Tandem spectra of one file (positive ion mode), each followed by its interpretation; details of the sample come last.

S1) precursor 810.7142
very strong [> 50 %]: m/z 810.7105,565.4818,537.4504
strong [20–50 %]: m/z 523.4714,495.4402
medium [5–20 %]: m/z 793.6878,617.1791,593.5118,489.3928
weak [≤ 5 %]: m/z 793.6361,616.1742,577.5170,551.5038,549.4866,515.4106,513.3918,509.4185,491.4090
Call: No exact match. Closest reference: TG 46:1 ([M+NH4]+ 794.7232), shifted by +15.9949 (+O). Likely C49H92O7, observed as [M+NH4]+. The formula is firmer than the structure. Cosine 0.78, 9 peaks. tR 9.0 min.
Peak formulas, by exact mass: 810.7105 C49H96NO7+ (precursor); 593.5118 C37H69O5+; 577.5170 C37H69O4+; 565.4818 C35H65O5+; 549.4866 C35H65O4+; 537.4504 C33H61O5+; 523.4714 C33H63O4+; 509.4185 C31H57O5+; 495.4402 C31H59O4+

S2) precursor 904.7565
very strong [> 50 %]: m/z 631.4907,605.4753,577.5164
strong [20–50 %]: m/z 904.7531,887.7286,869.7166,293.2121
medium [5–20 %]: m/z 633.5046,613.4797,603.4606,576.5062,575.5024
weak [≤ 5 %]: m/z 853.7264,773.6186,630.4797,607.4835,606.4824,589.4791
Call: Ion formula C55H102NO8+; adduct and structure open. Estimated probability 0.99. tR 9.0 min.
Peak formulas, by exact mass: 904.7531 C55H102NO8+ (precursor); 887.7286 C55H99O8+ (NH3 lost); 631.4907 C39H67O6+; 605.4753 C37H65O6+; 603.4606 C37H63O6+; 577.5164 C37H69O4+; 575.5024 C37H67O4+; 293.2121 C18H29O3+

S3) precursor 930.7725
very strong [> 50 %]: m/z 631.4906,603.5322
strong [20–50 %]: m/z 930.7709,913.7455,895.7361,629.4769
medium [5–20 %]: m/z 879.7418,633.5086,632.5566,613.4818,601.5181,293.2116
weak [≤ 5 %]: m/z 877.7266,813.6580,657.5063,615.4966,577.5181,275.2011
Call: Best ion formula, uncertain: C57H104NO8+. tR 9.0 min.
Peak formulas, by exact mass: 930.7709 C57H104NO8+ (precursor); 913.7455 C57H101O8+ (NH3 lost); 895.7361 C57H99O7+ (H2O + NH3 lost); 633.5086 C39H69O6+; 631.4906 C39H67O6+; 629.4769 C39H65O6+; 613.4818 C39H65O5+; 603.5322 C39H71O4+; 601.5181 C39H69O4+; 577.5181 C37H69O4+; 293.2116 C18H29O3+

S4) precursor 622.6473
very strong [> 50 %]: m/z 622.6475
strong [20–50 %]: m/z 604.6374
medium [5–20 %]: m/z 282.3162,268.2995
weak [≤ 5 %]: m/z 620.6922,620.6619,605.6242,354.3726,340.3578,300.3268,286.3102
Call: Ion C41H84NO2+, likely [M+H]+ of C41H83NO2; structure open. Estimated probability 0.98. tR 9.0 min.
Candidates for C41H83NO2 [M+H]+, with the chance of each: 0.11 CCCCCCCCCCCCCCCCCCCCCCC(=O)NC(C)C(O)CCCCCCCCCCCCCCC (in silico); 0.89 none of these
Peak formulas, by exact mass: 622.6475 C41H84NO2+ (precursor); 604.6374 C41H82NO+ (H2O lost); 354.3726 C23H48NO+; 340.3578 C22H46NO+; 300.3268 C19H42NO+; 286.3102 C18H40NO+; 282.3162 C19H40N+; 268.2995 C18H38N+

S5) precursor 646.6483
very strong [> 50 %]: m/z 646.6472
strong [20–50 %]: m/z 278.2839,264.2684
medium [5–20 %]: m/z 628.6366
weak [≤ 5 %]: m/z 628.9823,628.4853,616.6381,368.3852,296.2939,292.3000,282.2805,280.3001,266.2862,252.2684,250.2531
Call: ceramide; Cer 43:1;O2; C43H85NO3; [M+H-H2O]+. tR 9.0 min.
Peak formulas, by exact mass: 646.6472 C43H84NO2+ (precursor); 628.6366 C43H82NO+ (H2O lost); 616.6381 C42H82NO+ (CH2O lost); 296.2939 C19H38NO+; 292.3000 C20H38N+; 282.2805 C18H36NO+; 278.2839 C19H36N+; 266.2862 C18H36N+; 264.2684 C18H34N+; 252.2684 C17H34N+

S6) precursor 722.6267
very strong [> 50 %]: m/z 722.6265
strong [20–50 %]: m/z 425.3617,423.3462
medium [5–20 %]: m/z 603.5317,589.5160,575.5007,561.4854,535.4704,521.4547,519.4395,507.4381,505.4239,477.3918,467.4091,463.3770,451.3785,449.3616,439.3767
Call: [M+NH4]+ of TG 41:2, C44H80O6 (rule-based lipid annotation). tR 9.0 min.
Peak formulas, by exact mass: 722.6265 C44H84NO6+ (precursor); 603.5317 C39H71O4+ (C5H13NO2 lost); 589.5160 C38H69O4+ (C6H15NO2 lost); 575.5007 C37H67O4+ (C7H17NO2 lost); 561.4854 C36H65O4+ (C8H19NO2 lost); 535.4704 C34H63O4+ (C10H21NO2 lost); 521.4547 C33H61O4+; 519.4395 C33H59O4+; 507.4381 C32H59O4+; 505.4239 C32H57O4+; 477.3918 C30H53O4+; 467.4091 C29H55O4+; 463.3770 C29H51O4+; 451.3785 C28H51O4+; 449.3616 C28H49O4+; 439.3767 C27H51O4+; 425.3617 C26H49O4+; 423.3462 C26H47O4+

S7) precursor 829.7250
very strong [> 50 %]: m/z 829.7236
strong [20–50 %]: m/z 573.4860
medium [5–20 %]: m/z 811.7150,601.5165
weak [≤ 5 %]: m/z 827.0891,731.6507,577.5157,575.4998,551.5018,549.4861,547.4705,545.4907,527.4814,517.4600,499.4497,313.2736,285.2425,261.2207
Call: Ion C53H97O6+, likely [M+H]+ of C53H96O6; structure open. Estimated probability 0.97. tR 9.1 min.
Peak formulas, by exact mass: 829.7236 C53H97O6+ (precursor); 811.7150 C53H95O5+ (H2O lost); 601.5165 C39H69O4+; 577.5157 C37H69O4+; 573.4860 C37H65O4+; 551.5018 C35H67O4+; 549.4861 C35H65O4+; 547.4705 C35H63O4+; 545.4907 C36H65O3+; 527.4814 C36H63O2+; 517.4600 C34H61O3+; 499.4497 C34H59O2+; 313.2736 C19H37O3+

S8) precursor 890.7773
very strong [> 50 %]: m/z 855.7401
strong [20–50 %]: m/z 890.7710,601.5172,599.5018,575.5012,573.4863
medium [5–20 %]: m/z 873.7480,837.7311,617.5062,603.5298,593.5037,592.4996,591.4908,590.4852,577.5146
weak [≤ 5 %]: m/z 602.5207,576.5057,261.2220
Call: Ion C55H104NO7+, likely [M+NH4]+ of C55H100O7; structure open. Likely class: Glycerolipids. Estimated probability 0.97. tR 9.1 min.
Peak formulas, by exact mass: 855.7401 C55H99O6+ (H2O + NH3 lost); 837.7311 C55H97O5+ (2 H2O + NH3 lost); 601.5172 C39H69O4+; 575.5012 C37H67O4+; 573.4863 C37H65O4+

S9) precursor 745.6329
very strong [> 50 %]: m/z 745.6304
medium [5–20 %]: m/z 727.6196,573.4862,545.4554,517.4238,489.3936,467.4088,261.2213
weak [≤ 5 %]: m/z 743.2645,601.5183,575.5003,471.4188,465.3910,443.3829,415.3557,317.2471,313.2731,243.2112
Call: Ion C47H85O6+, likely [M+H]+ of C47H84O6; structure open. Estimated probability 0.93. tR 9.3 min.
Peak formulas, by exact mass: 745.6304 C47H85O6+ (precursor); 727.6196 C47H83O5+ (H2O lost); 601.5183 C39H69O4+ (C8H16O2 lost); 575.5003 C37H67O4+ (C10H18O2 lost); 573.4862 C37H65O4+ (C10H20O2 lost); 545.4554 C35H61O4+; 517.4238 C33H57O4+; 489.3936 C31H53O4+; 471.4188 C32H55O2+; 467.4088 C29H55O4+; 415.3557 C28H47O2+; 317.2471 C21H33O2+; 313.2731 C19H37O3+; 261.2213 C18H29O+; 243.2112 C18H27+

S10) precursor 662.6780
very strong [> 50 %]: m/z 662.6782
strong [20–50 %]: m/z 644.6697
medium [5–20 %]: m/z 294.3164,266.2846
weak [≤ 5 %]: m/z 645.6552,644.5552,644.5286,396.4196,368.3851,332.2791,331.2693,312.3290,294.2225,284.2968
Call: Ion formula C44H88NO2+; adduct and structure open. Likely class: Sphingolipids. Estimated probability 0.99. tR 9.3 min.
Peak formulas, by exact mass: 662.6782 C44H88NO2+ (precursor); 644.6697 C44H86NO+ (H2O lost); 396.4196 C26H54NO+; 294.3164 C20H40N+; 284.2968 C18H38NO+; 266.2846 C18H36N+

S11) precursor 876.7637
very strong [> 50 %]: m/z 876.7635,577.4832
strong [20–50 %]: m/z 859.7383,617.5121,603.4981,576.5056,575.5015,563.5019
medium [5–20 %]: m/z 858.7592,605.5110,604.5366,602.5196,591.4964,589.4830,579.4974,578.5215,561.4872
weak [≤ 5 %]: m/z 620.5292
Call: Ion formula C54H102NO7+; adduct and structure open. Likely class: Glycerolipids. Estimated probability 0.95. tR 9.3 min.
Peak formulas, by exact mass: 876.7635 C54H102NO7+ (precursor); 859.7383 C54H99O7+ (NH3 lost); 858.7592 C54H100NO6+ (H2O lost); 620.5292 C38H70NO5+; 617.5121 C39H69O5+; 605.5110 C38H69O5+; 603.4981 C38H67O5+; 591.4964 C37H67O5+; 589.4830 C37H65O5+; 579.4974 C36H67O5+; 577.4832 C36H65O5+; 575.5015 C37H67O4+; 563.5019 C36H67O4+; 561.4872 C36H65O4+

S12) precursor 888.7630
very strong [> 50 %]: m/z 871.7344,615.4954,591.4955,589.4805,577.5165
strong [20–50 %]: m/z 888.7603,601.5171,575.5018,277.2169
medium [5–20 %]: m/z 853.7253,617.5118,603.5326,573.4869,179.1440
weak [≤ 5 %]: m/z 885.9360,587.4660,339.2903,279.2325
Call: Ion C55H102NO7+, likely [M+NH4]+ of C55H98O7; structure open. Likely class: Glycerolipids. Estimated probability 0.98. tR 9.3 min.
Peak formulas, by exact mass: 888.7603 C55H102NO7+ (precursor); 871.7344 C55H99O7+ (NH3 lost); 853.7253 C55H97O6+ (H2O + NH3 lost); 617.5118 C39H69O5+; 615.4954 C39H67O5+; 603.5326 C39H71O4+; 601.5171 C39H69O4+; 591.4955 C37H67O5+; 589.4805 C37H65O5+; 587.4660 C37H63O5+; 577.5165 C37H69O4+; 575.5018 C37H67O4+; 573.4869 C37H65O4+; 277.2169 C18H29O2+; 179.1440 C12H19O+

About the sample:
Source: Homo sapiens
Material: white subcutaneous adipose tissue
Method: QTOF positive mode
Project: Metabolomics Workbench ST000662 - GNPS - Lipidomics of hormone-sensitive lipase variants
Keywords: Metabolomics Workbench, ST000662, MS analysis
